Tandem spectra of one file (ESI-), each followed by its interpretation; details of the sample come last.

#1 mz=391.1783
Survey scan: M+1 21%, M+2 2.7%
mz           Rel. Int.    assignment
80.965       1.000        HO3S-
209.118      0.925        C12H17O3- (C6H14O4S lost)
391.179      0.670        C18H31O7S- precursor
309.207      0.410        C18H29O4- (H2O3S lost)
291.196      0.190        C18H27O3- (H4O4S lost)
171.102      0.169        C9H15O3-
311.222      0.155        C18H31O4- (SO3 lost)
181.123      0.146        C11H17O2-
199.134      0.140        C11H19O3- (C7H12O4S lost)
327.217      0.112        C18H31O5- (O2S lost)
ID: Ion formula C18H31O7S-; adduct and structure open. Confidence 0.93. Eluted at 270 s. CE 30.

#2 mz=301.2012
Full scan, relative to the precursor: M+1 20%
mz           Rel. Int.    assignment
301.201      1.000        C16H29O5- precursor
283.191      0.263        C16H27O4- (H2O lost)
265.180      0.077        C16H25O3- (2 H2O lost)
221.191      0.044        C15H25O- (CH4O4 lost)
239.202      0.021        C15H27O2- (CH2O3 lost)
ID: Ion C16H29O5-, likely [M-H]- of C16H30O5; structure open. Likely class: Fatty Acyls. Confidence 0.99. Eluted at 270 s. CE 30.
Chance of each structure for C16H30O5 [M-H]-: 0.10 5-hydroxyhexadecanedioic acid, O=C(O)CCCCCCCCCCC(O)CCCC(=O)O | 0.04 4-hydroxyhexadecanedioic acid, O=C(O)CCCCCCCCCCCC(O)CCC(=O)O | 0.04 xi-8-Hydroxyhexadecanedioic acid, O=C(O)CCCCCCCC(O)CCCCCCC(=O)O | 0.04 O=C(O)CCCCCCCCCC(O)CCCCC(=O)O (in silico) | 0.03 xi-7-Hydroxyhexadecanedioic acid, O=C(O)CCCCCCCCC(O)CCCCCC(=O)O | 0.75 none of these

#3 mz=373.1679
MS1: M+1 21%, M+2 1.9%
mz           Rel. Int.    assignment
293.211      1.000        C18H29O3- (SO3 lost)
373.168      0.735        C18H29O6S- precursor
183.139      0.596        C11H19O2- (C7H10O4S lost)
79.957       0.586
63.962       0.479
263.095      0.217        C11H19O5S- (C7H10O lost)
291.196      0.164        C18H27O3- (H2O3S lost)
355.158      0.152        C18H27O5S- (H2O lost)
245.085      0.145        C11H17O4S- (C7H12O2 lost)
96.960       0.123        HO4S-
ID: Ion C18H29O6S-, likely [M-H]- of C18H30O6S; structure open. Confidence 0.98. Eluted at 272 s. CE 30.

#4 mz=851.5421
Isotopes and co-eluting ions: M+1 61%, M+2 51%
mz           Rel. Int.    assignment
407.279      1.000        C24H39O5-
443.249      0.540        C31H36Cl-
403.249      0.235        C24H35O5-
487.239      0.193
93.032       0.132
345.003      0.122
102.041      0.120
146.142      0.114
142.882      0.105
ID: Ion formula C48H80ClO10-; adduct and structure open. This ion alone may not settle the call. Confidence 0.96. Eluted at 273 s. CE 30.

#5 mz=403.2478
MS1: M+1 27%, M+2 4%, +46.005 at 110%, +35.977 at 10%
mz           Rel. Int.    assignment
403.246      1.000        C24H35O5- precursor
341.247      0.019        C23H33O2- (CH2O3 lost)
385.238      0.008        C24H33O4- (H2O lost)
ID: Ion C24H35O5-, likely [M-H]- of C24H36O5; structure open. Confidence 0.98. Eluted at 273 s. CE 30.
Chance of each structure for C24H36O5 [M-H]-: 0.10 7alpha,12alpha-dihydroxy-3-oxochol-4-en-24-oate, CC(CCC(=O)O)C1CCC2C3C(O)CC4=CC(=O)CCC4(C)C3CC(O)C12C | 0.10 C=C1C(=CC=C2CCCC3(C)C2CCC3C(C)CC(O)C(=O)O)CC(O)CC1O | 0.08 3alpha,11-Dihydroxy-12-oxo-5beta-chol-9(11)-en-24-oic Acid, CC(CCC(=O)O)C1CCC2C3CCC4CC(O)CCC4(C)C3=C(O)C(=O)C12C | 0.07 CC(CCC(=O)O)C1CC(=O)C2=C3CCC4CC(O)CCC4(C)C3CC(O)C21C | 0.05 3alpha-Hydroxy-1,7-dioxo-5beta-cholan-24-oic Acid, CC(CCC(=O)O)C1CCC2C3C(=O)CC4CC(O)CC(=O)C4(C)C3CCC12C | 0.60 none of these

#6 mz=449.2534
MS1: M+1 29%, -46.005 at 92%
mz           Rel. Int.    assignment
405.263      1.000        C24H37O5- (CO2 lost)
ID: Ion formula C25H37O7-; adduct and structure open. Confidence 0.98. Eluted at 275 s. CE 30.

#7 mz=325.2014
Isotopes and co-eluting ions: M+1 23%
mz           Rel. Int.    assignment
209.118      1.000        C12H17O3- (C6H12O2 lost)
307.191      0.939        C18H27O4- (H2O lost)
325.201      0.426        C18H29O5- precursor
289.180      0.409        C18H25O3- (2 H2O lost)
185.118      0.250        C10H17O3- (C8H12O2 lost)
171.102      0.226        C9H15O3- (C9H14O2 lost)
197.118      0.225        C11H17O3- (C7H12O2 lost)
237.150      0.224        C14H21O3- (C4H8O2 lost)
127.076      0.203        C7H11O2- (C11H18O3 lost)
201.112      0.155        C10H17O4- (C8H12O lost)
ID: Ion formula C18H29O5-; adduct and structure open. Confidence 1.00. Eluted at 278 s. CE 30.

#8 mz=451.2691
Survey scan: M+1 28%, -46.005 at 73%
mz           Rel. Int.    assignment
405.263      1.000        C24H37O5- (CH2O2 lost)
406.267      0.033
ID: Ion formula C25H39O7-; adduct and structure open. Confidence 1.00. Eluted at 279 s. CE 30.

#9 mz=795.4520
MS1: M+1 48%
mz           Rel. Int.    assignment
795.449      1.000        C42H67O14- precursor
615.390      0.013        C36H55O8- (C6H12O6 lost)
101.024      0.011        C4H5O3-
89.024       0.010        C3H5O3-
157.014      0.010        C6H5O5-
113.024      0.009        C5H5O3-
85.029       0.008        C4H5O2-
119.035      0.006        C4H7O4-
99.009       0.005        C4H3O3-
ID: Ion C42H67O14-, likely [M-H]- of C42H68O14; structure open. Confidence 1.00. Eluted at 283 s. CE 30.
Chance of each structure for C42H68O14 [M-H]-: 0.30 Soyasaponin III, CC1(C)CC(O)C2(C)CCC3(C)C(=CCC4C5(C)CCC(OC6OC(C(=O)O)C(O)C(O)C6OC6OC(CO)C(O)C(O)C6O)C(C)(CO)C5CCC43C)C2C1 | 0.05 CC1(C)CCC2(CO)C(O)CC3(C)C(=CCC4C5(C)CCC(OC6OC(C(=O)O)C(O)C(O)C6OC6OC(CO)C(O)C(O)C6O)C(C)(C)C5CCC43C)C2C1 | 0.04 CC1(C)CCC2(CO)C(O)CC3(C)C(=CCC4C5(C)CCC(OC6OC(C(=O)O)C(O)C(OC7OC(CO)C(O)C(O)C7O)C6O)C(C)(C)C5CCC43C)C2C1 | 0.61 none of these

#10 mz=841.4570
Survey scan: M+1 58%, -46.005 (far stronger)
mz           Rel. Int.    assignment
795.451      1.000        C42H67O14- (CH2O2 lost)
761.431      0.222        C38H65O15- (C5H4O lost)
375.184      0.097
487.238      0.094        C20H39O13-
407.278      0.087
796.457      0.080
152.996      0.074
116.928      0.068
189.092      0.059        C12H13O2-
671.706      0.058
ID: Ion formula C43H69O16-; adduct and structure open. Confidence 0.98. Eluted at 283 s. CE 30.

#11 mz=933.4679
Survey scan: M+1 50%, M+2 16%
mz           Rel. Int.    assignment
755.420      1.000        C39H63O14- (C6H10O6 lost)
593.368      0.283        C33H53O9-
887.464      0.086        C44H71O18- (CH2O2 lost)
756.424      0.084
725.410      0.061        C38H61O13-
527.338      0.058        C32H47O6-
143.035      0.039
ID: Ion formula C45H73O20-; adduct and structure open. Confidence 0.99. Eluted at 286 s. CE 30.

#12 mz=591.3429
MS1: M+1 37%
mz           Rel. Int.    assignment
591.343      1.000        C35H47N2O6- precursor
203.082      0.087        C11H11N2O2-
462.284      0.052        C26H40NO6- (C9H7N lost)
547.353      0.014        C34H47N2O4- (CO2 lost)
512.266      0.006
74.025       0.005        C2H4NO2-
ID: Ion C35H47N2O6-, likely [M-H]- of C35H48N2O6; structure open. Confidence 0.99. Eluted at 286 s. CE 30.
Chance of each structure for C35H48N2O6 [M-H]-: 0.10 CC(CCC(=O)NC(Cc1c[nH]c2ccccc12)C(=O)O)C1CCC2C3C(O)CC4CC(O)CCC4(C)C3CC(=O)C12C (in silico) | 0.03 CC(CCC(=O)NC(Cc1c[nH]c2ccccc12)C(=O)O)C1CCC2C3C(=O)C(O)C4CC(O)CCC4(C)C3CCC12C (in silico) | 0.87 none of these

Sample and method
Species: Mus musculus
Acquired on: Thermo Orbitrap Exploris 120
Run details: time: 8 weeks; treatment: sodium fluoride (gavage); extract: 80% methanol-water; strain: C57BL/6J; material: ileal contents; dose: 24 mg/kg
Title: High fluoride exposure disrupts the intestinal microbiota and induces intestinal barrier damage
